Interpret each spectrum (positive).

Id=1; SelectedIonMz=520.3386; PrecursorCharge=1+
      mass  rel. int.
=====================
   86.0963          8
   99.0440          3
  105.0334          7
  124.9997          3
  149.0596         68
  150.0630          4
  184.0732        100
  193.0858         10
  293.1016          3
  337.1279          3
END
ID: Ion C26H51NO7P+, likely [M+H]+ of C26H50NO7P; structure open. Likely class: Glycerophospholipids. Estimated probability 0.90. tR 369 s.
Assigned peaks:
  m/z 86.0963 C5H12N+
  m/z 105.0334 C7H5O+
  m/z 149.0596 C9H9O2+
  m/z 184.0732 C5H15NO4P+
  m/z 193.0858 C11H13O3+

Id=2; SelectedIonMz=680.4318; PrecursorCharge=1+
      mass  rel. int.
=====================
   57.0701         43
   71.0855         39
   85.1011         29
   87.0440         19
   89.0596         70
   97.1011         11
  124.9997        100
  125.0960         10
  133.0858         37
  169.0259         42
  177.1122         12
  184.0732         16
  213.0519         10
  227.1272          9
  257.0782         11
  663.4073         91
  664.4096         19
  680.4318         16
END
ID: Ion C30H67NO13P+; neutral C30H63O13P, RDBE 0; structure open. tR 375 s.
Assigned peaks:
  m/z 57.0701 C4H9+
  m/z 71.0855 C5H11+
  m/z 85.1011 C6H13+
  m/z 87.0440 C4H7O2+
  m/z 89.0596 C4H9O2+
  m/z 97.1011 C7H13+
  m/z 124.9997 C2H6O4P+
  m/z 125.0960 C8H13O+
  m/z 133.0858 C6H13O3+
  m/z 169.0259 C4H10O5P+
  m/z 177.1122 C8H17O4+
  m/z 184.0732 C5H15NO4P+
  m/z 213.0519 C6H14O6P+
  m/z 227.1272 C12H19O4+
  m/z 257.0782 C8H18O7P+
  m/z 663.4073 C30H64O13P+
  m/z 680.4318 C30H67NO13P+ (precursor)

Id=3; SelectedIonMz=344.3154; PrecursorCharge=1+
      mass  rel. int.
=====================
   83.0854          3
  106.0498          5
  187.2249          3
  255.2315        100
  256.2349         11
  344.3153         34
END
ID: Ion C20H42NO3+, likely [M]+ of C20H42NO3; structure open. Estimated probability 0.74. tR 377 s.
Assigned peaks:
  m/z 106.0498 C3H8NO3+
  m/z 255.2315 C16H31O2+
  m/z 344.3153 C20H42NO3+ (precursor)
Possible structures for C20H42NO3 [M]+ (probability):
  CCCCCCCCCCCCCC(=O)OCC[N+](C)(C)CCO (in silico) 0.13
  not listed 0.87

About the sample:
Source given for the study: built environment
Acquired on: Q Exactive
Method: C18 positive ESI Q Exactive Plus
Material: linoleum surface swab
Extract: 50% ethanol
Setting: office building
Surface location: floor_addIfOfficeOrLab
Title: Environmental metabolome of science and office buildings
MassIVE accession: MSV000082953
